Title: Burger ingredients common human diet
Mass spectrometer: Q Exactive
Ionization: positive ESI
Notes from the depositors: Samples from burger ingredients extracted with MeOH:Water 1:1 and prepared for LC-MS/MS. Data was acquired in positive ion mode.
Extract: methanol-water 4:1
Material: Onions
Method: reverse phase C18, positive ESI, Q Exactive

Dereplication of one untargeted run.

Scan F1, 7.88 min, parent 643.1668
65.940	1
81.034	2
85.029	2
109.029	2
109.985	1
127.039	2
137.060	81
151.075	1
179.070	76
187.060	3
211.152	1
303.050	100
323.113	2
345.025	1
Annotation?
Ion formula C31H31O15+; adduct and structure open.
Peak formulas, by exact mass: 137.060: C8H9O2+; 179.070: C10H11O3+; 303.050: C15H11O7+

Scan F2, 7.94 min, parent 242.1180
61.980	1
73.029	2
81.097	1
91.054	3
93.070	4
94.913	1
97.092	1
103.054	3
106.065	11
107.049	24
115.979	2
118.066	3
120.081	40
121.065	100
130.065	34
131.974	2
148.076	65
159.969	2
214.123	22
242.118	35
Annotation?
Ion C15H16NO2+, likely [M+H]+ of C15H15NO2; structure open. Likely class: Stilbenes.
Peak formulas, by exact mass: 93.070: C7H9+; 106.065: C7H8N+; 107.049: C7H7O+; 120.081: C8H10N+; 121.065: C8H9O+; 130.065: C9H8N+; 148.076: C9H10NO+; 214.123: C14H16NO+; 242.118: C15H16NO2+ (precursor)
Candidates for C15H15NO2 [M+H]+, with the chance of each: O=CNc1ccccc1CCc1ccc(O)cc1 (in silico), p=0.14; other, p=0.86

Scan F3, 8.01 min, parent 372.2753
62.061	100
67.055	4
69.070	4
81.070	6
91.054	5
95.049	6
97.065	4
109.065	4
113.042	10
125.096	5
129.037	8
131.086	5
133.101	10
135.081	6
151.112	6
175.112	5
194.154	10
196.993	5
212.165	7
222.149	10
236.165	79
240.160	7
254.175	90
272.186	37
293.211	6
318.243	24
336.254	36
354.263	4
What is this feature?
Ion C20H38NO5+, likely [M+H]+ of C20H37NO5; structure open.
Peak formulas, by exact mass: 62.061: C2H8NO+; 67.055: C5H7+; 69.070: C5H9+; 81.070: C6H9+; 91.054: C7H7+; 95.049: C6H7O+; 97.065: C6H9O+; 125.096: C8H13O+; 131.086: C10H11+; 133.101: C10H13+; 135.081: C9H11O+; 151.112: C10H15O+; 175.112: C12H15O+; 194.154: C12H20NO+; 212.165: C12H22NO2+; 240.160: C13H22NO3+; 254.175: C14H24NO3+; 272.186: C14H26NO4+; 293.211: C18H29O3+; 318.243: C20H32NO2+; 336.254: C20H34NO3+; 354.263: C20H36NO4+

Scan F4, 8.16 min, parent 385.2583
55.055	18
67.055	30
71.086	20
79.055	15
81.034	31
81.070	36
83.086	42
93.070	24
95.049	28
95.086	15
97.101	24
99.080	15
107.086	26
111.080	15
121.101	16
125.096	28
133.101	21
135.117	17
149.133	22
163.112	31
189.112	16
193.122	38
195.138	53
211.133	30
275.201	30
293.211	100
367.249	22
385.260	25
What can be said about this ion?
Ion formula C21H37O6+; adduct and structure open.
Peak formulas, by exact mass: 55.055: C4H7+; 67.055: C5H7+; 71.086: C5H11+; 79.055: C6H7+; 81.034: C5H5O+; 81.070: C6H9+; 83.086: C6H11+; 93.070: C7H9+; 95.049: C6H7O+; 95.086: C7H11+; 97.101: C7H13+; 99.080: C6H11O+; 107.086: C8H11+; 111.080: C7H11O+; 121.101: C9H13+; 125.096: C8H13O+; 133.101: C10H13+; 135.117: C10H15+; 149.133: C11H17+; 163.112: C11H15O+; 189.112: C9H17O4+; 193.122: C12H17O2+; 195.138: C12H19O2+; 211.133: C12H19O3+; 275.201: C18H27O2+; 293.211: C18H29O3+; 367.249: C21H35O5+; 385.260: C21H37O6+ (precursor)

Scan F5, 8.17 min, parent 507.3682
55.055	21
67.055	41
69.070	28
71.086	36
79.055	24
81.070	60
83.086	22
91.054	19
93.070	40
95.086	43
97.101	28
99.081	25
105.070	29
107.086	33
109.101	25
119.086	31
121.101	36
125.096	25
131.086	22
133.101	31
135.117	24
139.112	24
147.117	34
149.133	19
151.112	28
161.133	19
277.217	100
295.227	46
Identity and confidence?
Ion formula C30H51O6+; adduct and structure open.
Peak formulas, by exact mass: 55.055: C4H7+; 67.055: C5H7+; 69.070: C5H9+; 71.086: C5H11+; 79.055: C6H7+; 81.070: C6H9+; 83.086: C6H11+; 91.054: C7H7+; 93.070: C7H9+; 95.086: C7H11+; 97.101: C7H13+; 99.081: C6H11O+; 105.070: C8H9+; 107.086: C8H11+; 109.101: C8H13+; 119.086: C9H11+; 121.101: C9H13+; 125.096: C8H13O+; 131.086: C10H11+; 133.101: C10H13+; 135.117: C10H15+; 139.112: C9H15O+; 147.117: C11H15+; 149.133: C11H17+; 151.112: C10H15O+; 161.133: C12H17+; 277.217: C18H29O2+; 295.227: C18H31O3+

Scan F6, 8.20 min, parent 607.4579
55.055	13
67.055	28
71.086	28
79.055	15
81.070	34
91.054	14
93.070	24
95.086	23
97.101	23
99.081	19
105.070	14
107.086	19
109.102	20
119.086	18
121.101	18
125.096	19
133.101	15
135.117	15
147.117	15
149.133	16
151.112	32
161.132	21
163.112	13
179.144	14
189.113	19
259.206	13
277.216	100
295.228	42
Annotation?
Ion formula C36H63O7+; adduct and structure open. This ion alone may not settle the call.
Peak formulas, by exact mass: 55.055: C4H7+; 67.055: C5H7+; 71.086: C5H11+; 79.055: C6H7+; 81.070: C6H9+; 91.054: C7H7+; 93.070: C7H9+; 95.086: C7H11+; 97.101: C7H13+; 99.081: C6H11O+; 105.070: C8H9+; 107.086: C8H11+; 109.102: C8H13+; 119.086: C9H11+; 121.101: C9H13+; 125.096: C8H13O+; 133.101: C10H13+; 135.117: C10H15+; 147.117: C11H15+; 149.133: C11H17+; 151.112: C10H15O+; 161.132: C12H17+; 163.112: C11H15O+; 179.144: C12H19O+; 189.113: C9H17O4+; 259.206: C18H27O+; 277.216: C18H29O2+; 295.228: C18H31O3+

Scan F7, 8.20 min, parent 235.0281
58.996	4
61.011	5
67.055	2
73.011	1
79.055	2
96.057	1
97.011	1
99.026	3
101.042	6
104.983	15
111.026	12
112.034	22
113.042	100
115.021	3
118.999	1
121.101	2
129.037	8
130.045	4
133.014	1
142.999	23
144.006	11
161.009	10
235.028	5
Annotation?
Ion formula C9H15OS3+; adduct and structure open.
Peak formulas, by exact mass: 58.996: C2H3S+; 61.011: C2H5S+; 101.042: C5H9S+; 104.983: C3H5S2+; 111.026: C6H7S+; 113.042: C6H9S+; 129.037: C6H9OS+; 142.999: C6H7S2+; 161.009: C6H9OS2+; 235.028: C9H15OS3+ (precursor)
Candidates for C9H14OS3 [M+H]+, with the chance of each: Ajoene, C=CCSSC=CC[S+]([O-])CC=C, p=0.30; other, p=0.70

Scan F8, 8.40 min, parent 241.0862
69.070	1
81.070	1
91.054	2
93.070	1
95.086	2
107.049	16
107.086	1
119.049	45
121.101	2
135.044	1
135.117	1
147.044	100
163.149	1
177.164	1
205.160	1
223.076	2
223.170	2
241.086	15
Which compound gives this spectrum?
Ion formula C15H13O3+; adduct and structure open.
Peak formulas, by exact mass: 107.049: C7H7O+; 119.049: C8H7O+; 147.044: C9H7O2+; 241.086: C15H13O3+ (precursor)
Candidates for C15H12O3 [M+H]+, with the chance of each: 3-(4-hydroxyphenyl)-2,3-dihydrochromen-4-one, O=C1c2ccccc2OCC1c1ccc(O)cc1, p=0.09; 3-(4-hydroxyphenyl)-3,4-dihydrochromen-2-one, O=C1Oc2ccccc2CC1c1ccc(O)cc1, p=0.03; other, p=0.88

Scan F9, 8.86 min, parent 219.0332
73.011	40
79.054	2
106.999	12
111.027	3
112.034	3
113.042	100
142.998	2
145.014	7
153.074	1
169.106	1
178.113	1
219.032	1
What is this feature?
Ion formula C9H15S3+; adduct and structure open.
Peak formulas, by exact mass: 73.011: C3H5S+; 106.999: C3H7S2+; 113.042: C6H9S+; 145.014: C6H9S2+; 219.032: C9H15S3+ (precursor)
Candidates for C9H14S3 [M+H]+, with the chance of each: 2-[(prop-2-enyldisulfanyl)methyl]-3,4-dihydro-2H-thiopyran, C=CCSSCC1CCC=CS1, p=0.11; 3-[(prop-2-enyldisulfanyl)methyl]-3,4-dihydro-2H-thiopyran, C=CCSSCC1CC=CSC1, p=0.04; other, p=0.85

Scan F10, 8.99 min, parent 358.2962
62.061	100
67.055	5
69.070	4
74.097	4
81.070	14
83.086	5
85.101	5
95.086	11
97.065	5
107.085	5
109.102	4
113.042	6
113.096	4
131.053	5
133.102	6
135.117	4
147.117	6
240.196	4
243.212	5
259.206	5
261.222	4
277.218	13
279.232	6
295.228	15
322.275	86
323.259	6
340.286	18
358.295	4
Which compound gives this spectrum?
Ion formula C20H40NO4+; adduct and structure open. Likely class: Organonitrogen compounds.
Peak formulas, by exact mass: 62.061: C2H8NO+; 67.055: C5H7+; 74.097: C4H12N+; 81.070: C6H9+; 83.086: C6H11+; 85.101: C6H13+; 95.086: C7H11+; 97.065: C6H9O+; 107.085: C8H11+; 113.096: C7H13O+; 133.102: C10H13+; 135.117: C10H15+; 147.117: C11H15+; 240.196: C14H26NO2+; 243.212: C18H27+; 259.206: C18H27O+; 277.218: C18H29O2+; 279.232: C18H31O2+; 295.228: C18H31O3+; 322.275: C20H36NO2+; 323.259: C20H35O3+; 340.286: C20H38NO3+; 358.295: C20H40NO4+ (precursor)

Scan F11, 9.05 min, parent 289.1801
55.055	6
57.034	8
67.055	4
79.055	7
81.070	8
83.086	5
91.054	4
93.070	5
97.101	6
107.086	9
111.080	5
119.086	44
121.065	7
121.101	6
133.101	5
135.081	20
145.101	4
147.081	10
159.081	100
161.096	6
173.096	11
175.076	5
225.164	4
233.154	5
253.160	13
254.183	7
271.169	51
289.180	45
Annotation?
Ion formula C18H25O3+; adduct and structure open.
Peak formulas, by exact mass: 55.055: C4H7+; 57.034: C3H5O+; 79.055: C6H7+; 81.070: C6H9+; 83.086: C6H11+; 93.070: C7H9+; 97.101: C7H13+; 107.086: C8H11+; 111.080: C7H11O+; 119.086: C9H11+; 121.065: C8H9O+; 121.101: C9H13+; 133.101: C10H13+; 135.081: C9H11O+; 147.081: C10H11O+; 159.081: C11H11O+; 161.096: C11H13O+; 173.096: C12H13O+; 175.076: C11H11O2+; 225.164: C17H21+; 233.154: C15H21O2+; 253.160: C18H21O+; 271.169: C18H23O2+; 289.180: C18H25O3+ (precursor)

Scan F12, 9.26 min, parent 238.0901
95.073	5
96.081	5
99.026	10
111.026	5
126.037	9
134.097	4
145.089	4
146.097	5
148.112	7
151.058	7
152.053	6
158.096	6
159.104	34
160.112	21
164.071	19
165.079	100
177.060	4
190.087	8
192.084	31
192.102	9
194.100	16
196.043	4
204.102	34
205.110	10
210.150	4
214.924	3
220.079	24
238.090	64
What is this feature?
Ion formula C12H16NO2S+; adduct and structure open.
Peak formulas, by exact mass: 96.081: C6H10N+; 99.026: C5H7S+; 111.026: C6H7S+; 126.037: C6H8NS+; 146.097: C10H12N+; 148.112: C10H14N+; 151.058: C9H11S+; 152.053: C8H10NS+; 158.096: C11H12N+; 159.104: C11H13N+•; 160.112: C11H14N+; 164.071: C9H10NO2+; 165.079: C9H11NO2+•; 190.087: C11H12NO2+; 192.084: C11H14NS+; 192.102: C11H14NO2+; 194.100: C11H16NS+; 204.102: C12H14NO2+; 205.110: C12H15NO2+•; 220.079: C12H14NOS+; 238.090: C12H16NO2S+ (precursor)

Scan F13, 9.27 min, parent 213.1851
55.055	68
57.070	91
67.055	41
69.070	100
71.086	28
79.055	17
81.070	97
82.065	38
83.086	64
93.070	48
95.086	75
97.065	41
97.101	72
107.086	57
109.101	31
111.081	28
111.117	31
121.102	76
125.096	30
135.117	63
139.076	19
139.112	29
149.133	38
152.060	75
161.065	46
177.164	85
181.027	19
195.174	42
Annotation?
Ion formula C13H25O2+; adduct and structure open.
Peak formulas, by exact mass: 55.055: C4H7+; 57.070: C4H9+; 67.055: C5H7+; 69.070: C5H9+; 71.086: C5H11+; 79.055: C6H7+; 81.070: C6H9+; 83.086: C6H11+; 93.070: C7H9+; 95.086: C7H11+; 97.065: C6H9O+; 97.101: C7H13+; 107.086: C8H11+; 109.101: C8H13+; 111.081: C7H11O+; 111.117: C8H15+; 125.096: C8H13O+; 135.117: C10H15+; 139.112: C9H15O+; 149.133: C11H17+; 177.164: C13H21+; 195.174: C13H23O+
Candidates, with the chance of each: 13-Hydroxytridecanoic acid, O=C(O)CCCCCCCCCCCCO as [M+H-H2O]+, p=0.04; delta-Tridecalactone, CCCCCCCCC1CCCC(=O)O1 as [M+H]+, p=0.04; 8-hydroxytridecanoic acid, CCCCCC(O)CCCCCCC(=O)O as [M+H-H2O]+, p=0.03; other, p=0.89

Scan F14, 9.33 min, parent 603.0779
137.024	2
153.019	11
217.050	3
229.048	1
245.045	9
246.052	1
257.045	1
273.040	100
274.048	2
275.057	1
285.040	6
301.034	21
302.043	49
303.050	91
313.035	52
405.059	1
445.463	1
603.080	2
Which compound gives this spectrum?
Ion formula C30H19O14+; adduct and structure open.
Peak formulas, by exact mass: 153.019: C7H5O4+; 245.045: C13H9O5+; 273.040: C14H9O6+; 285.040: C15H9O6+; 301.034: C15H9O7+; 302.043: C15H10O7+•; 303.050: C15H11O7+; 313.035: C16H9O7+; 603.080: C30H19O14+ (precursor)

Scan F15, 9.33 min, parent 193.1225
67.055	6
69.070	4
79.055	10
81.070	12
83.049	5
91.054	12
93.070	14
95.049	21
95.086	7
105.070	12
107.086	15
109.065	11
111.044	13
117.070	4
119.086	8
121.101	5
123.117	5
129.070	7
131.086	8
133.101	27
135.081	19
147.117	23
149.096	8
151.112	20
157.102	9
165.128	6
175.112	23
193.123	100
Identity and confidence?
Ion formula C12H17O2+; adduct and structure open.
Peak formulas, by exact mass: 67.055: C5H7+; 69.070: C5H9+; 79.055: C6H7+; 81.070: C6H9+; 83.049: C5H7O+; 91.054: C7H7+; 93.070: C7H9+; 95.049: C6H7O+; 95.086: C7H11+; 105.070: C8H9+; 107.086: C8H11+; 109.065: C7H9O+; 111.044: C6H7O2+; 117.070: C9H9+; 119.086: C9H11+; 121.101: C9H13+; 123.117: C9H15+; 129.070: C10H9+; 131.086: C10H11+; 133.101: C10H13+; 135.081: C9H11O+; 147.117: C11H15+; 149.096: C10H13O+; 151.112: C10H15O+; 157.102: C12H13+; 165.128: C11H17O+; 175.112: C12H15O+; 193.123: C12H17O2+ (precursor)

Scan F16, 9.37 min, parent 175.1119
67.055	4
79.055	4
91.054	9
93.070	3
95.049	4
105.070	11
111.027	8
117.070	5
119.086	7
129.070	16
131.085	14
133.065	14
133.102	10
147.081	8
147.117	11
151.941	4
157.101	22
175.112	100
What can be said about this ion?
Ion formula C12H15O+; adduct and structure open.
Peak formulas, by exact mass: 67.055: C5H7+; 79.055: C6H7+; 91.054: C7H7+; 93.070: C7H9+; 95.049: C6H7O+; 105.070: C8H9+; 117.070: C9H9+; 119.086: C9H11+; 129.070: C10H9+; 131.085: C10H11+; 133.065: C9H9O+; 133.102: C10H13+; 147.081: C10H11O+; 147.117: C11H15+; 157.101: C12H13+; 175.112: C12H15O+ (precursor)

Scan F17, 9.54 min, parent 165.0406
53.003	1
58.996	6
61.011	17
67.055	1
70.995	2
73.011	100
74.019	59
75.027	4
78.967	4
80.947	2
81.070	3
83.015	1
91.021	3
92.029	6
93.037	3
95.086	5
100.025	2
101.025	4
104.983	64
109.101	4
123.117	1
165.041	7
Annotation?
Ion C6H13OS2+, likely [M+H]+ of C6H12OS2; structure open. Likely class: Sulfenyl compounds.
Peak formulas, by exact mass: 58.996: C2H3S+; 61.011: C2H5S+; 73.011: C3H5S+; 75.027: C3H7S+; 78.967: CH3S2+; 104.983: C3H5S2+; 165.041: C6H13OS2+ (precursor)
Candidates for C6H12OS2 [M+H]+, with the chance of each: Allicin + 2H, CC=CS[S+]([O-])CCC, p=0.18; C=CCS(=S)OCCC, p=0.09; other, p=0.73

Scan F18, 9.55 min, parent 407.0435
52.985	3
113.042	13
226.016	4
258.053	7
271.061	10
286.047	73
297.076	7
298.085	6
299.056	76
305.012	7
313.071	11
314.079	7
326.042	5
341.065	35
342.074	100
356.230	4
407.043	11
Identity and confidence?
C18H15O9S+ fits the precursor and fragments; [M+H]+ of C18H14O9S. Structure not assigned.
Peak formulas, by exact mass: 113.042: C6H9S+; 271.061: C15H11O5+; 286.047: C15H10O6+•; 297.076: C17H13O5+; 299.056: C16H11O6+; 305.012: C14H9O6S+; 313.071: C17H13O6+; 341.065: C18H13O7+; 342.074: C18H14O7+•; 407.043: C18H15O9S+ (precursor)

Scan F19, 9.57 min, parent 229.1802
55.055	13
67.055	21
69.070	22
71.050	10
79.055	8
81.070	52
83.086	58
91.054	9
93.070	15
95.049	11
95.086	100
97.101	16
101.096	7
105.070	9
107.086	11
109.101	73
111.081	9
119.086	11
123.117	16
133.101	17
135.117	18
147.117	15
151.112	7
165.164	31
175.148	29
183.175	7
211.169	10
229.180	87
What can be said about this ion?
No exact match. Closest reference: FA 18:2;O ([M+H]+ 297.2424), shifted by -68.0626 (-C5H8). That gives C13H24O3 ([M+H]+). Treat the relationship as a lead only.
Peak formulas, by exact mass: 55.055: C4H7+; 67.055: C5H7+; 69.070: C5H9+; 71.050: C4H7O+; 79.055: C6H7+; 81.070: C6H9+; 83.086: C6H11+; 91.054: C7H7+; 93.070: C7H9+; 95.086: C7H11+; 97.101: C7H13+; 105.070: C8H9+; 107.086: C8H11+; 109.101: C8H13+; 111.081: C7H11O+; 119.086: C9H11+; 123.117: C9H15+; 133.101: C10H13+; 135.117: C10H15+; 147.117: C11H15+; 175.148: C13H19+; 211.169: C13H23O2+; 229.180: C13H25O3+ (precursor)

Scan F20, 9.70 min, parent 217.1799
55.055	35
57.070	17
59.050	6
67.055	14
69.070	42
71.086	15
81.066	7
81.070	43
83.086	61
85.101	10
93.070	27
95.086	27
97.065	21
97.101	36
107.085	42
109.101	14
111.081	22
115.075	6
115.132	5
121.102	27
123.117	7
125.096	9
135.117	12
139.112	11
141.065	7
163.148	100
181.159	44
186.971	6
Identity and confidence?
Ion C12H25O3+, likely [M+H]+ of C12H24O3; structure open.
Peak formulas, by exact mass: 55.055: C4H7+; 57.070: C4H9+; 59.050: C3H7O+; 67.055: C5H7+; 69.070: C5H9+; 71.086: C5H11+; 81.070: C6H9+; 83.086: C6H11+; 85.101: C6H13+; 93.070: C7H9+; 95.086: C7H11+; 97.065: C6H9O+; 97.101: C7H13+; 107.085: C8H11+; 109.101: C8H13+; 111.081: C7H11O+; 121.102: C9H13+; 123.117: C9H15+; 135.117: C10H15+; 139.112: C9H15O+; 163.148: C12H19+; 181.159: C12H21O+

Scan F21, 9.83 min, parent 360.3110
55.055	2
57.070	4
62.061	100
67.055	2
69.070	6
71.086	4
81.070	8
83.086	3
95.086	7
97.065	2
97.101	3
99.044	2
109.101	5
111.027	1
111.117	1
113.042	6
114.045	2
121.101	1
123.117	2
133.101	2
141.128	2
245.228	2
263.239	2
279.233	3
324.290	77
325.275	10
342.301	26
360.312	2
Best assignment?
Ion C20H42NO4+, likely [M+H]+ of C20H41NO4; structure open.
Peak formulas, by exact mass: 62.061: C2H8NO+; 69.070: C5H9+; 71.086: C5H11+; 81.070: C6H9+; 95.086: C7H11+; 109.101: C8H13+; 324.290: C20H38NO2+; 325.275: C20H37O3+; 342.301: C20H40NO3+; 360.312: C20H42NO4+ (precursor)
Candidates for C20H41NO4 [M+H]+, with the chance of each: 9,10-dihydroxy-N-(2-hydroxyethyl)octadecanamide, CCCCCCCCC(O)C(O)CCCCCCCC(=O)NCCO, p=0.11; other, p=0.89

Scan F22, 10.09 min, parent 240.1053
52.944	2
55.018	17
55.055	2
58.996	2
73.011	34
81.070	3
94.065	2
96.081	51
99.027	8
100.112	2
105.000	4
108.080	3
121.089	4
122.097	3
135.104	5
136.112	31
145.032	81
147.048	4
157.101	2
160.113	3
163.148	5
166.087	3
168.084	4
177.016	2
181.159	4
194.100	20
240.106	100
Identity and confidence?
Ion formula C12H18NO2S+; adduct and structure open.
Peak formulas, by exact mass: 55.018: C3H3O+; 73.011: C3H5S+; 96.081: C6H10N+; 99.027: C5H7S+; 105.000: C3H5O2S+; 136.112: C9H14N+; 145.032: C6H9O2S+; 147.048: C6H11O2S+; 166.087: C9H12NO2+; 168.084: C9H14NS+; 194.100: C11H16NS+; 240.106: C12H18NO2S+ (precursor)
